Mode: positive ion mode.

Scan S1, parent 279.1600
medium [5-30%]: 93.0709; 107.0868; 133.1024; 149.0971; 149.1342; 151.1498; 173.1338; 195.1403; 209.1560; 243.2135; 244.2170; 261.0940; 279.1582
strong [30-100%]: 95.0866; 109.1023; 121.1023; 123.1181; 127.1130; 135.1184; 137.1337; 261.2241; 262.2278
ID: Likely formula C16H22O4 ([M+H]+, ion C16H23O4+). Estimated probability 0.92. Retention 0.7 min.
Structure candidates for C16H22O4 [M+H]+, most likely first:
  0.08 Dibutyl phthalate, CCCCOC(=O)c1ccccc1C(=O)OCCCC
  0.04 Diisobutyl phthalate, CC(C)COC(=O)c1ccccc1C(=O)OCC(C)C
  0.88 other
Annotated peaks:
  m/z 209.1560 C13H21O2+ (loss of C3H2O2)
  m/z 195.1403 C12H19O2+ (loss of C4H4O2)
  m/z 173.1338 C13H17+ (loss of C3H6O4)
  m/z 151.1498 C11H19+ (loss of C5H4O4)
  m/z 149.1342 C11H17+ (loss of C5H6O4)
  m/z 149.0971 C10H13O+ (loss of C6H10O3)
  m/z 137.1337 C10H17+ (loss of C6H6O4)
  m/z 135.1184 C10H15+ (loss of C6H8O4)
  m/z 133.1024 C10H13+ (loss of C6H10O4)
  m/z 127.1130 C8H15O+ (loss of C8H8O3)
  m/z 123.1181 C9H15+ (loss of C7H8O4)
  m/z 121.1023 C9H13+ (loss of C7H10O4)
  m/z 109.1023 C8H13+ (loss of C8H10O4)
  m/z 107.0868 C8H11+ (loss of C8H12O4)
  m/z 95.0866 C7H11+ (loss of C9H12O4)
  m/z 93.0709 C7H9+ (loss of C9H14O4)

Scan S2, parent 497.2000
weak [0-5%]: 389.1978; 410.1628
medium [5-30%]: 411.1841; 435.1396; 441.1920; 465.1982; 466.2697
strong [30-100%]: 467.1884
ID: Level 4: C22H23F2N10O2+. Retention 1.3 min.
Annotated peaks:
  m/z 467.1884 C21H21F2N10O+ (loss of CH2O)
  m/z 465.1982 C21H22FN10O2+ (loss of CHF)

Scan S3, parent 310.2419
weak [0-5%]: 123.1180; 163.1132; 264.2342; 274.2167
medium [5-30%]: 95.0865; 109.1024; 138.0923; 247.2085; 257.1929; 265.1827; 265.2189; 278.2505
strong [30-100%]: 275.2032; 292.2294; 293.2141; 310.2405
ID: The ion is C18H32NO3+. Estimated probability 0.98. Retention 2.0 min.
Annotated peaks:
  m/z 310.2405 C18H32NO3+ (precursor)
  m/z 293.2141 C18H29O3+ (loss of NH3)
  m/z 292.2294 C18H30NO2+ (loss of H2O)
  m/z 275.2032 C18H27O2+ (loss of H2O + NH3)
  m/z 265.2189 C17H29O2+ (loss of CH3NO)
  m/z 265.1827 C16H25O3+ (loss of C2H7N)
  m/z 264.2342 C17H30NO+ (loss of CH2O2)
  m/z 257.1929 C18H25O+ (loss of 2 H2O + NH3)
  m/z 247.2085 C17H27O+ (loss of CH5NO2)
  m/z 163.1132 C11H15O+ (loss of C7H17NO2)
  m/z 138.0923 C8H12NO+ (loss of C10H20O2)
  m/z 123.1180 C9H15+ (loss of C9H17NO3)
  m/z 109.1024 C8H13+
  m/z 95.0865 C7H11+

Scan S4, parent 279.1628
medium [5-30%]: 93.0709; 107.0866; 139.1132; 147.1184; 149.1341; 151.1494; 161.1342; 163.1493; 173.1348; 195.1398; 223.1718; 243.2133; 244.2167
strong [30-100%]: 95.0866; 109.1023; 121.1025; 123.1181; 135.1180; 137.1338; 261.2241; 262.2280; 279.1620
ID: Likely formula C16H22O4 ([M+H]+, ion C16H23O4+). Estimated probability 0.94. Retention 2.4 min.
Annotated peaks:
  m/z 279.1620 C16H23O4+ (precursor)
  m/z 223.1718 C14H23O2+ (loss of C2O2)
  m/z 195.1398 C12H19O2+ (loss of C4H4O2)
  m/z 173.1348 C13H17+ (loss of C3H6O4)
  m/z 163.1493 C12H19+ (loss of C4H4O4)
  m/z 161.1342 C12H17+ (loss of C4H6O4)
  m/z 151.1494 C11H19+ (loss of C5H4O4)
  m/z 149.1341 C11H17+ (loss of C5H6O4)
  m/z 147.1184 C11H15+ (loss of C5H8O4)
  m/z 139.1132 C9H15O+ (loss of C7H8O3)
  m/z 137.1338 C10H17+ (loss of C6H6O4)
  m/z 135.1180 C10H15+ (loss of C6H8O4)
  m/z 123.1181 C9H15+ (loss of C7H8O4)
  m/z 121.1025 C9H13+ (loss of C7H10O4)
  m/z 109.1023 C8H13+ (loss of C8H10O4)
  m/z 107.0866 C8H11+ (loss of C8H12O4)
  m/z 95.0866 C7H11+ (loss of C9H12O4)
  m/z 93.0709 C7H9+ (loss of C9H14O4)

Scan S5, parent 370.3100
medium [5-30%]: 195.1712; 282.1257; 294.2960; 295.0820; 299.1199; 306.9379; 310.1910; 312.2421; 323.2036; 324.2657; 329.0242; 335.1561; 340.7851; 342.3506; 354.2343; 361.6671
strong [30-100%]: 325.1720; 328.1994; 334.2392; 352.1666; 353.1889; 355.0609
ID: Unknown. Retention 3.4 min.

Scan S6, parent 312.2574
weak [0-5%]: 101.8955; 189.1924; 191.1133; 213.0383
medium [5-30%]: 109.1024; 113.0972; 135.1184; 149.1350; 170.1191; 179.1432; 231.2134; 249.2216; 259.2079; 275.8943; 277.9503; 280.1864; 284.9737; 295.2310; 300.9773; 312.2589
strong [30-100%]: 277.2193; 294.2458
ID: The ion is C18H34NO3+. Estimated probability 1.00. Retention 5.8 min.
Annotated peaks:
  m/z 312.2589 C18H34NO3+ (precursor)
  m/z 295.2310 C18H31O3+ (loss of NH3)
  m/z 294.2458 C18H32NO2+ (loss of H2O)
  m/z 277.2193 C18H29O2+ (loss of H2O + NH3)
  m/z 259.2079 C18H27O+ (loss of 2 H2O + NH3)
  m/z 231.2134 C17H27+ (loss of CH7NO3)
  m/z 170.1191 C9H16NO2+ (loss of C9H18O)
  m/z 149.1350 C11H17+ (loss of C7H17NO3)
  m/z 135.1184 C10H15+ (loss of C8H19NO3)
  m/z 113.0972 C7H13O+ (loss of C11H21NO2)
  m/z 109.1024 C8H13+

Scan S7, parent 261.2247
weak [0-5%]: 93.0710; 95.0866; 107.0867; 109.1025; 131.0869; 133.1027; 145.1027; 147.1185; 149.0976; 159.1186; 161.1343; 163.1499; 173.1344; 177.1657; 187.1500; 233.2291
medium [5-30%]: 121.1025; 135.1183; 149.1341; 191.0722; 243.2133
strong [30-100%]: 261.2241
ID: The ion is C18H29O+. Estimated probability 1.00. Retention 6.1 min.
Annotated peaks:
  m/z 261.2241 C18H29O+ (precursor)
  m/z 243.2133 C18H27+ (loss of H2O)
  m/z 233.2291 C17H29+ (loss of CO)
  m/z 187.1500 C14H19+ (loss of C4H10O)
  m/z 177.1657 C13H21+ (loss of C5H8O)
  m/z 173.1344 C13H17+ (loss of C5H12O)
  m/z 163.1499 C12H19+ (loss of C6H10O)
  m/z 161.1343 C12H17+ (loss of C6H12O)
  m/z 159.1186 C12H15+ (loss of C6H14O)
  m/z 149.1341 C11H17+ (loss of C7H12O)
  m/z 149.0976 C10H13O+ (loss of C8H16)
  m/z 147.1185 C11H15+ (loss of C7H14O)
  m/z 145.1027 C11H13+ (loss of C7H16O)
  m/z 135.1183 C10H15+ (loss of C8H14O)
  m/z 133.1027 C10H13+ (loss of C8H16O)
  m/z 131.0869 C10H11+ (loss of C8H18O)
  m/z 121.1025 C9H13+ (loss of C9H16O)
  m/z 109.1025 C8H13+ (loss of C10H16O)
  m/z 107.0867 C8H11+ (loss of C10H18O)
  m/z 95.0866 C7H11+ (loss of C11H18O)
  m/z 93.0710 C7H9+ (loss of C11H20O)

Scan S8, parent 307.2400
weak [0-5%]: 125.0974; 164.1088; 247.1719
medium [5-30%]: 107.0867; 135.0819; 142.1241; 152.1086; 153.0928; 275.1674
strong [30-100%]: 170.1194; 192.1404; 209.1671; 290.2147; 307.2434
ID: The ion is C18H31N2O2+. Estimated probability 0.96. Retention 6.3 min.
Annotated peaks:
  m/z 307.2434 C18H31N2O2+ (precursor)
  m/z 290.2147 C18H28NO2+ (loss of NH3)
  m/z 247.1719 C16H23O2+ (loss of C2H8N2)
  m/z 209.1671 C12H21N2O+ (loss of C6H10O)
  m/z 192.1404 C12H18NO+ (loss of C6H13NO)
  m/z 170.1194 C9H16NO2+ (loss of C9H15N)
  m/z 164.1088 C10H14NO+ (loss of C8H17NO)
  m/z 153.0928 C9H13O2+ (loss of C9H18N2)
  m/z 152.1086 C9H14NO+ (loss of C9H17NO)
  m/z 142.1241 C8H16NO+ (loss of C10H15NO)
  m/z 135.0819 C9H11O+ (loss of C9H20N2O)
  m/z 125.0974 C8H13O+ (loss of C10H18N2O)
  m/z 107.0867 C8H11+

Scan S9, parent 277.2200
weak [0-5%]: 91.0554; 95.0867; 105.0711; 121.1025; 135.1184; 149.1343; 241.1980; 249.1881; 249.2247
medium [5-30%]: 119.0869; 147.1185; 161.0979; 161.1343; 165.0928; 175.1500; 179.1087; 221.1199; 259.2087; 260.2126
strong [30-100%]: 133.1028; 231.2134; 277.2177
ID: Tentative composition C18H29O2+. Estimated probability 0.80. Retention 6.8 min.
Annotated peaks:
  m/z 277.2177 C18H29O2+ (precursor)
  m/z 259.2087 C18H27O+ (loss of H2O)
  m/z 249.2247 C17H29O+ (loss of CO)
  m/z 249.1881 C16H25O2+ (loss of C2H4)
  m/z 241.1980 C18H25+ (loss of 2 H2O)
  m/z 231.2134 C17H27+ (loss of CH2O2)
  m/z 179.1087 C11H15O2+ (loss of C7H14)
  m/z 175.1500 C13H19+ (loss of C5H10O2)
  m/z 165.0928 C10H13O2+ (loss of C8H16)
  m/z 161.1343 C12H17+ (loss of C6H12O2)
  m/z 161.0979 C11H13O+ (loss of C7H16O)
  m/z 149.1343 C11H17+ (loss of C7H12O2)
  m/z 147.1185 C11H15+ (loss of C7H14O2)
  m/z 135.1184 C10H15+ (loss of C8H14O2)
  m/z 133.1028 C10H13+ (loss of C8H16O2)
  m/z 121.1025 C9H13+ (loss of C9H16O2)
  m/z 119.0869 C9H11+ (loss of C9H18O2)
  m/z 105.0711 C8H9+ (loss of C10H20O2)
  m/z 95.0867 C7H11+ (loss of C11H18O2)
  m/z 91.0554 C7H7+ (loss of C11H22O2)

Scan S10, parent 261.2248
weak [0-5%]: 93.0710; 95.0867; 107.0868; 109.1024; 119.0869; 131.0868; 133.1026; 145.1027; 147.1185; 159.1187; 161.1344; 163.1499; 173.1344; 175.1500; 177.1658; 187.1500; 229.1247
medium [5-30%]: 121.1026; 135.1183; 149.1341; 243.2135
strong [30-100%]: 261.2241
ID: The ion is C18H29O+. Estimated probability 1.00. Retention 8.3 min.
Annotated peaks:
  m/z 261.2241 C18H29O+ (precursor)
  m/z 243.2135 C18H27+ (loss of H2O)
  m/z 187.1500 C14H19+ (loss of C4H10O)
  m/z 177.1658 C13H21+ (loss of C5H8O)
  m/z 175.1500 C13H19+ (loss of C5H10O)
  m/z 173.1344 C13H17+ (loss of C5H12O)
  m/z 163.1499 C12H19+ (loss of C6H10O)
  m/z 161.1344 C12H17+ (loss of C6H12O)
  m/z 159.1187 C12H15+ (loss of C6H14O)
  m/z 149.1341 C11H17+ (loss of C7H12O)
  m/z 147.1185 C11H15+ (loss of C7H14O)
  m/z 145.1027 C11H13+ (loss of C7H16O)
  m/z 135.1183 C10H15+ (loss of C8H14O)
  m/z 133.1026 C10H13+ (loss of C8H16O)
  m/z 131.0868 C10H11+ (loss of C8H18O)
  m/z 121.1026 C9H13+ (loss of C9H16O)
  m/z 119.0869 C9H11+ (loss of C9H18O)
  m/z 109.1024 C8H13+ (loss of C10H16O)
  m/z 107.0868 C8H11+ (loss of C10H18O)
  m/z 95.0867 C7H11+ (loss of C11H18O)
  m/z 93.0710 C7H9+ (loss of C11H20O)

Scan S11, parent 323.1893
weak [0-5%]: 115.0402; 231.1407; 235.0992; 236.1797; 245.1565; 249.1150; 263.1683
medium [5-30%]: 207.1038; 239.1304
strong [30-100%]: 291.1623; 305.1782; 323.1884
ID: Formula only (level 4): C18H26O5, [M+H]+. Retention 8.9 min.
Annotated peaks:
  m/z 323.1884 C18H27O5+ (precursor)
  m/z 305.1782 C18H25O4+ (loss of H2O)
  m/z 291.1623 C17H23O4+ (loss of CH4O)
  m/z 263.1683 C16H23O3+ (loss of C2H4O2)
  m/z 249.1150 C14H17O4+ (loss of C4H10O)
  m/z 245.1565 C16H21O2+ (loss of C2H6O3)
  m/z 239.1304 C13H19O4+ (loss of C5H8O)
  m/z 235.0992 C13H15O4+ (loss of C5H12O)
  m/z 231.1407 C15H19O2+ (loss of C3H8O3)
  m/z 207.1038 C12H15O3+ (loss of C6H12O2)
  m/z 115.0402 C5H7O3+

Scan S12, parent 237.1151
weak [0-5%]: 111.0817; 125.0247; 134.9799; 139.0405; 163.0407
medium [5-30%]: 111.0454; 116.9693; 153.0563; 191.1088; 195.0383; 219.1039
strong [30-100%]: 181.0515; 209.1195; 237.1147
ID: The ion is C13H17O4+. Estimated probability 1.00. Retention 9.1 min.
Annotated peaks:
  m/z 237.1147 C13H17O4+ (precursor)
  m/z 219.1039 C13H15O3+ (loss of H2O)
  m/z 209.1195 C12H17O3+ (loss of CO)
  m/z 191.1088 C12H15O2+ (loss of CH2O2)
  m/z 181.0515 C9H9O4+ (loss of C4H8)
  m/z 163.0407 C9H7O3+ (loss of C4H10O)
  m/z 153.0563 C8H9O3+ (loss of C5H8O)
  m/z 139.0405 C7H7O3+ (loss of C6H10O)
  m/z 125.0247 C6H5O3+ (loss of C7H12O)
  m/z 111.0817 C7H11O+ (loss of C6H6O3)
  m/z 111.0454 C6H7O2+ (loss of C7H10O2)

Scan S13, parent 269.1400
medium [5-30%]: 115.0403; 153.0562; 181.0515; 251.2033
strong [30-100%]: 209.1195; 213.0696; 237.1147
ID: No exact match. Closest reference: pranolium, CC(C)[N+](C)(C)CC(O)COc1cccc2ccccc12 ([M+Na]+ 311.1856), shifted by -42.0470 (-C3H6). (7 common, 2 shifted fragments) Ion formula C15H20NNaO2+. Treat the relationship as a lead only. Retention 9.3 min.
Annotated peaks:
  m/z 237.1147 C14H16NNaO+•
  m/z 209.1195 C13H16NNa+•
  m/z 181.0515 C10H8NNaO+•
  m/z 153.0562 C9H8NNa+•

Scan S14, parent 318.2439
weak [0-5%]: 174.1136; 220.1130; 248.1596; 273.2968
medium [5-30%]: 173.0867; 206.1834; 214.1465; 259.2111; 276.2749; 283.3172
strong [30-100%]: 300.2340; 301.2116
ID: The ion is C18H33NNaO2+. This ion alone may not settle the call. Estimated probability 0.98. Retention 9.6 min.
Annotated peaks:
  m/z 300.2340 C18H31NNaO+ (loss of H2O)

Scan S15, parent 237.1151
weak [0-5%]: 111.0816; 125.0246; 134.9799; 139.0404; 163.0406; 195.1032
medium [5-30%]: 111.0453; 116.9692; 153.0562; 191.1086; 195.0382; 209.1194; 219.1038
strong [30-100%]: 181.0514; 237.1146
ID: The ion is C13H17O4+. Estimated probability 1.00. Retention 10.2 min.
Annotated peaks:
  m/z 237.1146 C13H17O4+ (precursor)
  m/z 219.1038 C13H15O3+ (loss of H2O)
  m/z 209.1194 C12H17O3+ (loss of CO)
  m/z 195.1032 C11H15O3+ (loss of C2H2O)
  m/z 191.1086 C12H15O2+ (loss of CH2O2)
  m/z 181.0514 C9H9O4+ (loss of C4H8)
  m/z 163.0406 C9H7O3+ (loss of C4H10O)
  m/z 153.0562 C8H9O3+ (loss of C5H8O)
  m/z 139.0404 C7H7O3+ (loss of C6H10O)
  m/z 125.0246 C6H5O3+ (loss of C7H12O)
  m/z 111.0816 C7H11O+ (loss of C6H6O3)
  m/z 111.0453 C6H7O2+ (loss of C7H10O2)

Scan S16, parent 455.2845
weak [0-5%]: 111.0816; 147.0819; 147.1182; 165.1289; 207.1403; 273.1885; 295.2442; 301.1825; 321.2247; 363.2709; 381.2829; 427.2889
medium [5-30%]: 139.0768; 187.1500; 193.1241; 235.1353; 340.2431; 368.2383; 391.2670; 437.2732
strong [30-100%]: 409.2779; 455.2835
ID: Tentative composition C28H39O5+. Estimated probability 0.87. Retention 11.3 min.
Annotated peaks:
  m/z 455.2835 C28H39O5+ (precursor)
  m/z 437.2732 C28H37O4+ (loss of H2O)
  m/z 427.2889 C27H39O4+ (loss of CO)
  m/z 409.2779 C27H37O3+ (loss of CH2O2)
  m/z 391.2670 C27H35O2+ (loss of CH2O2 + H2O)
  m/z 381.2829 C26H37O2+ (loss of C2H2O3)
  m/z 368.2383 C24H32O3+•
  m/z 363.2709 C26H35O+ (loss of C2H4O4)
  m/z 340.2431 C23H32O2+•
  m/z 321.2247 C23H29O+ (loss of C5H10O4)
  m/z 301.1825 C19H25O3+ (loss of C9H14O2)
  m/z 295.2442 C22H31+ (loss of C6H8O5)
  m/z 273.1885 C18H25O2+ (loss of C10H14O3)
  m/z 235.1353 C14H19O3+
  m/z 207.1403 C13H19O2+
  m/z 193.1241 C12H17O2+
  m/z 187.1500 C14H19+
  m/z 165.1289 C11H17O+
  m/z 147.1182 C11H15+
  m/z 147.0819 C10H11O+
  m/z 139.0768 C8H11O2+
  m/z 111.0816 C7H11O+

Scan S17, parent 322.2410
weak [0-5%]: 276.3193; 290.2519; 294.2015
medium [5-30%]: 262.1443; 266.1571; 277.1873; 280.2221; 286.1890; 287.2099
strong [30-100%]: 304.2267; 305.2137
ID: The ion is C19H32NO3+. Estimated probability 0.98. Retention 12.1 min.
Annotated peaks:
  m/z 305.2137 C19H29O3+ (loss of NH3)

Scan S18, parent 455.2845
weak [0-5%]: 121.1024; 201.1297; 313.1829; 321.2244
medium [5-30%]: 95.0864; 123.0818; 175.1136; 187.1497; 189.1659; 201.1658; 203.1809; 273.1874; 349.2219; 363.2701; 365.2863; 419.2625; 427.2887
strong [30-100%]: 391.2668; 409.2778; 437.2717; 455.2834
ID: Tentative composition C28H39O5+. Estimated probability 0.76. Retention 12.3 min.
Annotated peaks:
  m/z 455.2834 C28H39O5+ (precursor)
  m/z 437.2717 C28H37O4+ (loss of H2O)
  m/z 427.2887 C27H39O4+ (loss of CO)
  m/z 419.2625 C28H35O3+ (loss of 2 H2O)
  m/z 409.2778 C27H37O3+ (loss of CH2O2)
  m/z 391.2668 C27H35O2+ (loss of CH2O2 + H2O)
  m/z 365.2863 C26H37O+ (loss of C2H2O4)
  m/z 363.2701 C26H35O+ (loss of C2H4O4)
  m/z 349.2219 C24H29O2+ (loss of C4H10O3)
  m/z 321.2244 C23H29O+ (loss of C5H10O4)
  m/z 313.1829 C20H25O3+ (loss of C8H14O2)
  m/z 273.1874 C18H25O2+ (loss of C10H14O3)
  m/z 203.1809 C15H23+
  m/z 201.1658 C15H21+
  m/z 201.1297 C14H17O+
  m/z 189.1659 C14H21+
  m/z 187.1497 C14H19+
  m/z 175.1136 C12H15O+
  m/z 123.0818 C8H11O+
  m/z 121.1024 C9H13+
  m/z 95.0864 C7H11+

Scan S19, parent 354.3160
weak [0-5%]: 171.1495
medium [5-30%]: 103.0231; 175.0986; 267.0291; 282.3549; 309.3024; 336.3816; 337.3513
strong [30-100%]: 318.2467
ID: Not annotated. Retention 12.8 min.

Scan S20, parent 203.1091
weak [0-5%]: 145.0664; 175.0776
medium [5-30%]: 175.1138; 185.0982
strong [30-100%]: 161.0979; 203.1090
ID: The ion is C13H15O2+. Estimated probability 1.00. Retention 13.5 min.
Annotated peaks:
  m/z 203.1090 C13H15O2+ (precursor)
  m/z 185.0982 C13H13O+ (loss of H2O)
  m/z 175.1138 C12H15O+ (loss of CO)
  m/z 175.0776 C11H11O2+ (loss of C2H4)
  m/z 161.0979 C11H13O+ (loss of C2H2O)
  m/z 145.0664 C10H9O+ (loss of C3H6O)

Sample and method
Species: Mus musculus
Acquired on: LTQ Orbitrap Velos
Preparation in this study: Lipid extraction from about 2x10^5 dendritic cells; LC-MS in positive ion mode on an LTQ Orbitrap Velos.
Run details: time: 4 h; method: lipidomics, positive mode, LTQ Orbitrap Velos; treatment: mock inoculum; material: dendritic cells
Dataset: Mouse dendritic cell lipidome response to wild-type West Nile virus (WNV-NY)
